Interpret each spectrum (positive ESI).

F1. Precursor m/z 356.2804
>25% at m/z 121.0647 [C8H9O+], 165.0909 [C10H13O2+], 227.1275 [C12H19O4+], 286.0099.
5-25% at m/z 133.0860, 139.0753 [C8H11O2+], 209.1168, 231.0782, 232.0817, 285.0098, 320.2558 [C20H34NO2+ (loss of 2 H2O)], 356.2840.
<5% at m/z 95.0855, 267.9991.
Annotation: Ion formula C20H38NO4+; adduct and structure open. Eluted at 14.9 min.

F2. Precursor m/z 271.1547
>25% at m/z 121.0648 [C8H9O+], 165.0909 [C10H13O2+].
5-25% at m/z 93.0700 [C7H9+], 133.0859 [C6H13O3+], 147.0804 [C10H11O+].
<5% at m/z 119.0492, 209.1169.
Annotation: Ion C14H23O5+, likely [M+H]+ of C14H22O5; structure open. Class: Phenol ethers. Eluted at 15.0 min.
Ranked candidates for C14H22O5 [M+H]+: 2-[2-[2-(2-phenoxyethoxy)ethoxy]ethoxy]ethanol, OCCOCCOCCOCCOc1ccccc1, p=51% | other, p=49%

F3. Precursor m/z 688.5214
>25% at m/z 133.0858 [C6H13O3+], 177.1119 [C8H17O4+].
5-25% at m/z 117.0909 [C6H13O2+], 131.0702 [C6H11O3+].
<5% at m/z 97.1012 [C7H13+], 99.1166, 111.1170, 113.1321, 169.1947, 175.0962, 221.1372, 257.2465 [C16H33O2+], 361.0271.
Annotation: Ion C34H74NO12+, likely [M+NH4]+ of C34H70O12; structure open. Class: Organooxygen compounds. Eluted at 17.5 min.
Ranked candidates for C34H70O12 [M+NH4]+: CCCCCCCCCCCCOCCOCCOCCOCCOCCOCCOCCOCCOCCOCCOCCO, p=51% | other, p=49%

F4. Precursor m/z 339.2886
>25% at m/z 293.2838 [C20H37O+ (loss of CH2O2)], 321.2785 [C21H37O2+ (loss of H2O)], 339.2890 [C21H39O3+ (precursor)].
5-25% at m/z 95.0856 [C7H11+], 97.1012 [C7H13+], 109.1011 [C8H13+], 111.1168 [C8H15+], 121.1011 [C9H13+], 123.1169 [C9H15+], 135.1170 [C10H15+], 137.0958 [C9H13O+], 149.1325 [C11H17+], 165.1637 [C12H21+], 303.2688 [C21H35O+ (loss of 2 H2O)].
Annotation: Ion C21H39O3+, likely [M+H]+ of C21H38O3; structure open. Eluted at 20.2 min.

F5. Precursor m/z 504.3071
>25% at m/z 461.2635 [C21H43NaO7P+ (loss of C2H5N)].
5-25% at m/z 140.1434, 341.3049 [C21H41O3+], 364.3260, 391.3371, 443.2534 [C21H41NaO6P+ (loss of C2H7NO)].
<5% at m/z 120.9661, 141.1467, 145.9978 [C2H6NNaO3P+], 164.0083 [C2H8NNaO4P+], 195.0026 [C3H9NaO6P+], 363.3228, 390.3369, 504.3054 [C23H48NNaO7P+ (precursor)].
Annotation: LPE 18:0, C23H48NO7P, [M+Na]+ (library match). Class: lysophosphatidylethanolamine. Eluted at 24.5 min.

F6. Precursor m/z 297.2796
>25% at m/z 95.0856 [C7H11+], 97.1013 [C7H13+], 109.1012 [C8H13+], 111.1169 [C8H15+], 121.1011 [C9H13+], 135.1168 [C10H15+], 149.1324 [C11H17+], 163.1482 [C12H19+], 247.2418 [C18H31+ (loss of CH6O2)], 265.2524 [C18H33O+ (loss of CH4O)], 279.2679 [C19H35O+ (loss of H2O)], 297.2777 [C19H37O2+ (precursor)].
5-25% at m/z 123.1168 [C9H15+], 139.1116 [C9H15O+].
Annotation: Ion formula C19H37O2+; adduct and structure open. Class: Fatty Acyls. Eluted at 26.7 min.

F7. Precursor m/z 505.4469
>25% at m/z 281.1853, 393.3521.
5-25% at m/z 351.3248 [C23H43O2+], 487.4369 [C30H55N4O+ (loss of H2O)], 505.4507 [C30H57N4O2+ (precursor)].
<5% at m/z 488.4232 [C30H54N3O2+ (loss of NH3)].
Annotation: C30H57N4O2+ fits the precursor and fragments; [M+H]+ of C30H56N4O2. Structure not assigned. Eluted at 28.6 min.

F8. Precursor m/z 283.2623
>25% at m/z 247.2850, 265.2548 [C18H33O+ (loss of H2O)].
5-25% at m/z 123.1214, 165.1306, 177.1561, 223.2365, 237.2390, 248.3147.
<5% at m/z 111.1435, 133.1339, 151.1503, 195.2079, 221.1607, 241.2972.
Annotation: Ion formula C18H35O2+; adduct and structure open. Possibly formed in the source. Eluted at 34.2 min.

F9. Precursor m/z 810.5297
>25% at m/z 184.0732 [C5H15NO4P+].
5-25% at m/z 146.9817, 207.9978, 625.5197.
<5% at m/z 120.9663, 133.0857, 185.0770, 339.2900, 603.5286, 605.5491, 627.5306.
Annotation: Ion C44H77NO10P+, likely [M+H]+ of C44H76NO10P; structure open. Class: Glycerophospholipids. Eluted at 47.2 min.

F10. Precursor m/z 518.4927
>25% at m/z 262.2529 [C18H32N+].
5-25% at m/z 250.2529 [C17H32N+], 280.2635 [C18H34NO+].
Annotation: Ion C34H64NO2+, likely [M+H-H2O]+ of C34H65NO3; structure open. Eluted at 53.1 min.

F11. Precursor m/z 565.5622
>25% at m/z 281.2956 [C18H37N2+], 282.2796 [C18H36NO+], 299.3060 [C18H39N2O+], 309.3268 [C20H41N2+], 310.3107 [C20H40NO+], 327.3374 [C20H43N2O+].
5-25% at m/z 267.2686 [C18H35O+], 283.2827, 311.3142, 328.3409, 565.5596.
<5% at m/z 300.3088, 338.3419, 547.5571.
Annotation: Ion C36H73N2O2+, likely [M+H]+ of C36H72N2O2; structure open. Class: Fatty Acyls. Eluted at 60.0 min.
Ranked candidates for C36H72N2O2 [M+H]+: N-[2-(hexadecanoylamino)ethyl]octadecanamide, CCCCCCCCCCCCCCCCCC(=O)NCCNC(=O)CCCCCCCCCCCCCCC, p=53% | other, p=47%

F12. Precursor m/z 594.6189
>25% at m/z 239.2369 [C16H31O+], 267.2682 [C18H35O+], 295.2995 [C20H39O+], 323.3308 [C22H43O+], 576.6063 [C39H78NO+ (loss of H2O)].
5-25% at m/z 310.3096 [C20H40NO+], 311.3138.
<5% at m/z 95.0856, 97.1013, 298.3466, 300.3261, 327.3371, 328.3332, 328.3650.
Annotation: Best formula C39H79NO2 as [M+H]+; not identified further. Eluted at 65.6 min.

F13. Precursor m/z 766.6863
>25% at m/z 95.0856 [C7H11+], 97.1012 [C7H13+], 109.1012 [C8H13+], 121.1012 [C9H13+], 123.1168 [C9H15+], 135.1168 [C10H15+], 211.2053 [C14H27O+], 495.4409 [C31H59O4+], 521.4559 [C33H61O4+].
5-25% at m/z 111.1169 [C8H15+], 137.1322 [C10H17+], 184.0730, 467.4095 [C29H55O4+], 493.4245 [C31H57O4+].
Annotation: Tentative composition C47H92NO6+. Eluted at 68.3 min.

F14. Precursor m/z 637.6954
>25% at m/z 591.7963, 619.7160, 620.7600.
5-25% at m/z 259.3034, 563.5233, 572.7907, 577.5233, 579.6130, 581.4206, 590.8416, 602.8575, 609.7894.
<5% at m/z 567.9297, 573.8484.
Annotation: Unassigned. Eluted at 68.4 min.

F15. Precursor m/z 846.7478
>25% at m/z 184.0732, 547.4718 [C35H63O4+], 575.5026 [C37H67O4+].
5-25% at m/z 95.0856 [C7H11+], 97.1013 [C7H13+], 109.1012 [C8H13+], 121.1011 [C9H13+], 123.1169 [C9H15+], 135.1168 [C10H15+], 149.1324 [C11H17+], 219.2105 [C16H27+], 237.2211 [C16H29O+], 265.2525 [C18H33O+], 549.4869 [C35H65O4+].
Annotation: TG 50:3, C53H96O6, [M+NH4]+ (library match). Compound class: triacylglycerol. Eluted at 69.3 min.

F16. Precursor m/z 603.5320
>25% at m/z 95.0856 [C7H11+], 97.1012 [C7H13+], 109.1012 [C8H13+], 121.1011 [C9H13+], 123.1168 [C9H15+], 135.1167 [C10H15+], 149.1324 [C11H17+], 265.2524 [C18H33O+], 603.5343 [C39H71O4+ (precursor)].
5-25% at m/z 93.0699 [C7H9+], 107.0856 [C8H11+], 111.1168 [C8H15+], 163.1481 [C12H19+], 247.2417 [C18H31+].
Annotation: Ion formula C39H71O4+; adduct and structure open. Class: Glycerolipids. Eluted at 71.0 min.

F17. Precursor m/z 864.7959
>25% at m/z 95.0856 [C7H11+], 109.1011 [C8H13+], 564.5059, 565.5176 [C36H69O4+], 566.5221, 577.5184 [C37H69O4+], 578.5214 [C36H68NO4+], 591.5341 [C38H71O4+], 592.5375.
5-25% at m/z 97.1012 [C7H13+], 123.1168 [C9H15+], 239.2365 [C16H31O+], 580.5370, 606.5538.
Annotation: Ion formula C54H106NO6+; adduct and structure open. Class: Glycerolipids. Eluted at 71.2 min.

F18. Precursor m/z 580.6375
>25% at m/z 296.3312 [C20H42N+], 300.3260 [C19H42NO+], 324.3623 [C22H46N+], 580.6392 [C39H82NO+ (precursor)].
5-25% at m/z 268.2999 [C18H38N+], 282.3158 [C19H40N+], 352.3935 [C24H50N+], 562.6287 [C39H80N+ (loss of H2O)].
<5% at m/z 272.2949, 310.3466, 328.3571 [C21H46NO+], 356.3892.
Annotation: Ion C39H82NO+, likely [M+H]+ of C39H81NO; structure open. Class: Organonitrogen compounds. Eluted at 72.7 min.

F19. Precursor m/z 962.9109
>25% at m/z 95.0856 [C7H11+], 109.1012 [C8H13+], 577.5185 [C37H69O4+], 663.6282 [C43H83O4+], 689.6437 [C45H85O4+].
5-25% at m/z 97.1012 [C7H13+], 111.1169 [C8H15+], 123.1168 [C9H15+], 239.2371 [C16H31O+], 265.2524 [C18H33O+], 549.4871 [C35H65O4+], 551.5020 [C35H67O4+], 661.6115 [C43H81O4+], 691.6587 [C45H87O4+].
Annotation: Lipid: TG 58:1 (C61H116O6, [M+NH4]+). Eluted at 73.4 min.

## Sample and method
Species: Homo sapiens
MS platform: LTQ Orbitrap Velos
Method: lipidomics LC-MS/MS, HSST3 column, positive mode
Material: primary lung fibroblasts
Treatment: mock infection (control)
Time: 48 h
Dataset: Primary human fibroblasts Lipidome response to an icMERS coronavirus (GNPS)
